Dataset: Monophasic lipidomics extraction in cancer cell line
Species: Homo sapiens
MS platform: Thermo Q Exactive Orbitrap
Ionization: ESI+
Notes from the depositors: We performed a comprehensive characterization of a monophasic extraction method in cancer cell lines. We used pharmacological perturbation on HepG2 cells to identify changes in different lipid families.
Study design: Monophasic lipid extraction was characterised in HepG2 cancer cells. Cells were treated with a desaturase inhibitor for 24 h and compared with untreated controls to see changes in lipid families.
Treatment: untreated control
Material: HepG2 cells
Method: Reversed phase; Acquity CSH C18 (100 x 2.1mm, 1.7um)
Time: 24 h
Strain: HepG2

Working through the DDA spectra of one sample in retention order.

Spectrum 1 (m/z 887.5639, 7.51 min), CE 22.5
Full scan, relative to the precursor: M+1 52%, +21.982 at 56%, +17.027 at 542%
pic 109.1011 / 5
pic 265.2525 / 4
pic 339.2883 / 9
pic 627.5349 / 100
Likely formula C47H83O13P ([M+H]+, ion C47H84O13P+). Confidence 0.94.
Peaks: 627.5349: C41H71O4+; 339.2883: C21H39O3+; 265.2525: C18H33O+; 109.1011: C8H13+

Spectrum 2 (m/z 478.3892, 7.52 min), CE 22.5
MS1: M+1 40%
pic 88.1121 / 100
The ion is C29H52NO4+. Confidence 0.97.
Peaks: 88.1121: C5H14N+

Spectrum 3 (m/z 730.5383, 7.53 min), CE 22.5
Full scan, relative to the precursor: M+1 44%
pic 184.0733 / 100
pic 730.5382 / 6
The ion is C40H77NO8P+. Confidence 0.91.
Peaks: 730.5382: C40H77NO8P+ (precursor); 184.0733: C5H15NO4P+

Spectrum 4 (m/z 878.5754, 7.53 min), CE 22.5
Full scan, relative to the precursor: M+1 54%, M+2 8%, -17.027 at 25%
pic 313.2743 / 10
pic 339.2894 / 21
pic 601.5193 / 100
Fragments are those of a phosphatidylinositol. Mass fits PI 36:3, C45H81O13P, as [M+NH4]+.
Peaks: 601.5193: C39H69O4+; 339.2894: C21H39O3+; 313.2743: C19H37O3+

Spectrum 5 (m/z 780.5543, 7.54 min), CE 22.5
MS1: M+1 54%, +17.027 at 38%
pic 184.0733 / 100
[M+H]+ of PC 36:5, C44H78NO8P (rule-based lipid annotation). Sum composition; the individual chains are not resolved.
Peaks: 184.0733: C5H15NO4P+

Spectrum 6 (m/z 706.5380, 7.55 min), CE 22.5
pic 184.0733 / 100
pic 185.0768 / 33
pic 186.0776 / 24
Lipid PC 30:0 (C38H76NO8P, [M+H]+); chains and positions are not fixed. Confidence 0.97.
Peaks: 184.0733: C5H15NO4P+

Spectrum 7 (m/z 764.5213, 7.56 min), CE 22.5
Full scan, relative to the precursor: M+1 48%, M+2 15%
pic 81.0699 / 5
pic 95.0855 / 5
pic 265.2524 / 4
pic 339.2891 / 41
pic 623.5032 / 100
PE 38:6, C43H74NO8P, [M+H]+; phosphatidylethanolamine by its class-specific fragments. Only the total of carbons and double bonds is known.
Peaks: 623.5032: C41H67O4+; 339.2891: C21H39O3+; 265.2524: C18H33O+; 95.0855: C7H11+; 81.0699: C6H9+

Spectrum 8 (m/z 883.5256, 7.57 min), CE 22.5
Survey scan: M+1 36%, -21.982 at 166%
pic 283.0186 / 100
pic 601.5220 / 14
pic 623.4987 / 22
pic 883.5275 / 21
Likely formula C45H81O13P ([M+Na]+, ion C45H81NaO13P+). Class: Glycerophospholipids. Confidence 0.97.
Peaks: 883.5275: C45H81NaO13P+ (precursor); 601.5220: C39H69O4+; 283.0186: C6H13NaO9P+

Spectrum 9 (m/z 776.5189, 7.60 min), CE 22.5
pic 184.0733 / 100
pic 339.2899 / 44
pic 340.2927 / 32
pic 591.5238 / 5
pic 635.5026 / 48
The ion is C44H75NO8P+. Class: Glycerophospholipids. Confidence 0.97.
Peaks: 635.5026: C42H67O4+; 339.2899: C21H39O3+; 184.0733: C5H15NO4P+

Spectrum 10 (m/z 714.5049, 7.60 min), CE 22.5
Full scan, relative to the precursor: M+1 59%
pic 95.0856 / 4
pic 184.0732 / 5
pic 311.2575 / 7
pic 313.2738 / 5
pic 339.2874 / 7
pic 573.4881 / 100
The ion is C39H73NO8P+. Class: Glycerophospholipids. Confidence 1.00.
Peaks: 573.4881: C37H65O4+; 339.2874: C21H39O3+; 313.2738: C19H37O3+; 311.2575: C19H35O3+; 184.0732: C5H15NO4P+; 95.0856: C7H11+

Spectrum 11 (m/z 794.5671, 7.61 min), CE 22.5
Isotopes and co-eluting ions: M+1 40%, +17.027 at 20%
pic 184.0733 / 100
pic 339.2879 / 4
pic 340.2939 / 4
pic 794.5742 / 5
The ion is C45H81NO8P+. Confidence 1.00.
Peaks: 794.5742: C45H81NO8P+ (precursor); 339.2879: C21H39O3+; 184.0733: C5H15NO4P+

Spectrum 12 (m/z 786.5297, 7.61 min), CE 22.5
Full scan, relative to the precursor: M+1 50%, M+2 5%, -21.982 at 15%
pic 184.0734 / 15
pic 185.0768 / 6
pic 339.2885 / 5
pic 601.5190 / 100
[M+H]+ of PS 36:3, C42H76NO10P (rule-based lipid annotation).
Peaks: 601.5190: C39H69O4+; 339.2885: C21H39O3+

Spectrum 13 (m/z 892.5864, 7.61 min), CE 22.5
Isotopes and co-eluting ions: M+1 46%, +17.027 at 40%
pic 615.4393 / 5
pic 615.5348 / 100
Level 3: PI 37:3 | C46H83O13P | [M+NH4]+. Sum composition; the individual chains are not resolved.
Peaks: 615.5348: C40H71O4+; 615.4393: C34H64O7P+

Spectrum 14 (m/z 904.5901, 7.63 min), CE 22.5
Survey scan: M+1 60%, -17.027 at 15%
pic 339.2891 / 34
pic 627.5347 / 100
Level 3: PI 38:4 | C47H83O13P | [M+NH4]+.
Peaks: 627.5347: C41H71O4+; 339.2891: C21H39O3+

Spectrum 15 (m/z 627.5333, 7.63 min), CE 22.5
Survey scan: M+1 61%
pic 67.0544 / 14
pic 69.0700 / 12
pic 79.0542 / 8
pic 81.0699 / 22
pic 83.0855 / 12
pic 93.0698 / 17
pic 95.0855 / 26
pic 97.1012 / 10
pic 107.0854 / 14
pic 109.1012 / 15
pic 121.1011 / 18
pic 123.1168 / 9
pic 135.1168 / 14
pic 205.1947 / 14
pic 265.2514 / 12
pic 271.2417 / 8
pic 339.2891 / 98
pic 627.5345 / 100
Likely formula C41H72O5 ([M+H-H2O]+, ion C41H71O4+). Confidence 0.98.
Peaks: 627.5345: C41H71O4+ (precursor); 339.2891: C21H39O3+; 271.2417: C20H31+; 265.2514: C18H33O+; 205.1947: C15H25+; 135.1168: C10H15+; 123.1168: C9H15+; 121.1011: C9H13+; 109.1012: C8H13+; 107.0854: C8H11+; 97.1012: C7H13+; 95.0855: C7H11+; 93.0698: C7H9+; 83.0855: C6H11+; 81.0699: C6H9+; 79.0542: C6H7+; 69.0700: C5H9+; 67.0544: C5H7+

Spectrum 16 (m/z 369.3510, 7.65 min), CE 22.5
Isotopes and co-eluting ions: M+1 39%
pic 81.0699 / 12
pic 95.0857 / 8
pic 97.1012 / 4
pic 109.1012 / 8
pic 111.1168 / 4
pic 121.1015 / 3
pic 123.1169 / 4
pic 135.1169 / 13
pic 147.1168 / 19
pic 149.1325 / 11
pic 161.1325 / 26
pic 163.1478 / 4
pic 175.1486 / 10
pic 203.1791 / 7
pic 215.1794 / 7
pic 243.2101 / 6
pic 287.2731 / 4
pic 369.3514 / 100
The ion is C27H45+. Confidence 1.00.
Peaks: 369.3514: C27H45+ (precursor); 287.2731: C21H35+ (C6H10 lost); 243.2101: C18H27+; 215.1794: C16H23+; 203.1791: C15H23+; 175.1486: C13H19+; 163.1478: C12H19+; 161.1325: C12H17+; 149.1325: C11H17+; 147.1168: C11H15+; 135.1169: C10H15+; 123.1169: C9H15+; 121.1015: C9H13+; 111.1168: C8H15+; 109.1012: C8H13+; 97.1012: C7H13+; 95.0857: C7H11+; 81.0699: C6H9+

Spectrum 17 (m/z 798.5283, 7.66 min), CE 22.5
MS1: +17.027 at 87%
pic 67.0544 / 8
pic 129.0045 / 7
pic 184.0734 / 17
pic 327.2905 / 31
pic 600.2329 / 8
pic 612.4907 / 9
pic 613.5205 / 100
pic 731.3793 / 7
[M+H]+ of PS 37:4, C43H76NO10P (rule-based lipid annotation).
Peaks: 613.5205: C40H69O4+; 327.2905: C20H39O3+; 67.0544: C5H7+

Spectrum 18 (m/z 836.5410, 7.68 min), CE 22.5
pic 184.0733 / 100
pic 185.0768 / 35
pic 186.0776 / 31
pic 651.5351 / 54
phosphatidylserine; PS 40:6; C46H78NO10P; [M+H]+. Sum composition; the individual chains are not resolved.

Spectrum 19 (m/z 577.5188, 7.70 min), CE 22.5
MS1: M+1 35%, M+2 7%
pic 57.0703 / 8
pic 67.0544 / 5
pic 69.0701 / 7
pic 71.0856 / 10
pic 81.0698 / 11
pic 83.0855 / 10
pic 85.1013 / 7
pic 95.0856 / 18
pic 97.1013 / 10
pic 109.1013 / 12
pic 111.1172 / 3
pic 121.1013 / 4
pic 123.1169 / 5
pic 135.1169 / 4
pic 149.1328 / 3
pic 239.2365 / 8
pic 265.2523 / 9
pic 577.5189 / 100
The ion is C37H69O4+. Confidence 1.00.
Peaks: 577.5189: C37H69O4+ (precursor); 265.2523: C18H33O+; 239.2365: C16H31O+; 149.1328: C11H17+; 135.1169: C10H15+; 123.1169: C9H15+; 121.1013: C9H13+; 111.1172: C8H15+; 109.1013: C8H13+; 97.1013: C7H13+; 95.0856: C7H11+; 85.1013: C6H13+; 83.0855: C6H11+; 81.0698: C6H9+; 71.0856: C5H11+; 69.0701: C5H9+; 67.0544: C5H7+; 57.0703: C4H9+

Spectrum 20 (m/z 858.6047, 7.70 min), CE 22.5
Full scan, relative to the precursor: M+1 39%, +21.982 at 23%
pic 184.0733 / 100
Lipid PC 42:8 (C50H84NO8P, [M+H]+); chains and positions are not fixed. Confidence 0.94.
Peaks: 184.0733: C5H15NO4P+

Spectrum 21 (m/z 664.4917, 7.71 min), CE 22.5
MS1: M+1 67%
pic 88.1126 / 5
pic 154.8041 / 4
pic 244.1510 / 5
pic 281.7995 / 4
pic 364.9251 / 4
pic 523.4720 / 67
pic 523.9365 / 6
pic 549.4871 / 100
PE 30:0, C35H70NO8P, [M+H]+; phosphatidylethanolamine by its class-specific fragments.
Peaks: 523.4720: C33H63O4+; 88.1126: C5H14N+

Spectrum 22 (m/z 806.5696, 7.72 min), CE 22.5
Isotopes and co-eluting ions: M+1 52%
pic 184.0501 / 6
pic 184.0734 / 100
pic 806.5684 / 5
Likely formula C46H80NO8P ([M+H]+, ion C46H81NO8P+). Class: Glycerophospholipids. Confidence 0.95.
Peaks: 806.5684: C46H81NO8P+ (precursor); 184.0734: C5H15NO4P+

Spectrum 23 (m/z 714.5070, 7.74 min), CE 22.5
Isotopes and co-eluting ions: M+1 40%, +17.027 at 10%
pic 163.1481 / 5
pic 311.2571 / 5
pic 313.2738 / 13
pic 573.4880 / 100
Fragments are those of a phosphatidylethanolamine. Mass fits PE 34:3, C39H72NO8P, as [M+H]+.
Peaks: 573.4880: C37H65O4+; 313.2738: C19H37O3+; 311.2571: C19H35O3+; 163.1481: C12H19+

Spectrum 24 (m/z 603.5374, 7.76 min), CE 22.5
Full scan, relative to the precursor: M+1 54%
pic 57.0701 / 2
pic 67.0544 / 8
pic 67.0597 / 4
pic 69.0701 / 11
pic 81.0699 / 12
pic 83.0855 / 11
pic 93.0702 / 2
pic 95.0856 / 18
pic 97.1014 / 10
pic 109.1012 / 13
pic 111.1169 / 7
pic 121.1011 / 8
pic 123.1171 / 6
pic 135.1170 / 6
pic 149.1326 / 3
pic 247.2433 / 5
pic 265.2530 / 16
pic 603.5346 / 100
The ion is C39H71O4+. Confidence 1.00.
Peaks: 603.5346: C39H71O4+ (precursor); 265.2530: C18H33O+; 247.2433: C18H31+; 149.1326: C11H17+; 135.1170: C10H15+; 123.1171: C9H15+; 121.1011: C9H13+; 111.1169: C8H15+; 109.1012: C8H13+; 97.1014: C7H13+; 95.0856: C7H11+; 93.0702: C7H9+; 83.0855: C6H11+; 81.0699: C6H9+; 69.0701: C5H9+; 67.0544: C5H7+; 57.0701: C4H9+

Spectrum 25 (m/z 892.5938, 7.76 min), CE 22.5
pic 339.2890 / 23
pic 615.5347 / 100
[M+NH4]+ of PI 37:3, C46H83O13P (rule-based lipid annotation).
Peaks: 615.5347: C40H71O4+; 339.2890: C21H39O3+

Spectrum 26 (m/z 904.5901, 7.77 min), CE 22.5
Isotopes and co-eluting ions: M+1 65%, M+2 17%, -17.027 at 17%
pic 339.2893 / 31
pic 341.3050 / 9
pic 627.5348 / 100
Fragments are those of a phosphatidylinositol. Mass fits PI 38:4, C47H83O13P, as [M+NH4]+.
Peaks: 627.5348: C41H71O4+; 341.3050: C21H41O3+; 339.2893: C21H39O3+

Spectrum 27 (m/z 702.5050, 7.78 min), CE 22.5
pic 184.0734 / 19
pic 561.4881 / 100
The ion is C38H73NO8P+. Class: Glycerophospholipids. Confidence 1.00.
Peaks: 561.4881: C36H65O4+; 184.0734: C5H15NO4P+

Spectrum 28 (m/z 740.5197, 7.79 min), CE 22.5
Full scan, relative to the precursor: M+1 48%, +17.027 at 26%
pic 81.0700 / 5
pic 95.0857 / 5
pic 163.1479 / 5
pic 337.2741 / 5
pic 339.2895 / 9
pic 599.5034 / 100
Fragments are those of a phosphatidylethanolamine. Mass fits PE 36:4, C41H74NO8P, as [M+H]+.
Peaks: 599.5034: C39H67O4+; 339.2895: C21H39O3+; 337.2741: C21H37O3+; 163.1479: C12H19+; 95.0857: C7H11+; 81.0700: C6H9+

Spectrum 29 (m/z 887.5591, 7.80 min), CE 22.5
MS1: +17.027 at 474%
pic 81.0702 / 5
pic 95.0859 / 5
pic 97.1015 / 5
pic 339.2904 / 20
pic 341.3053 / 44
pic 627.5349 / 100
Likely formula C47H83O13P ([M+H]+, ion C47H84O13P+). Class: Glycerophospholipids. Confidence 0.92.
Peaks: 627.5349: C41H71O4+; 341.3053: C21H41O3+; 339.2904: C21H39O3+; 97.1015: C7H13+; 95.0859: C7H11+; 81.0702: C6H9+
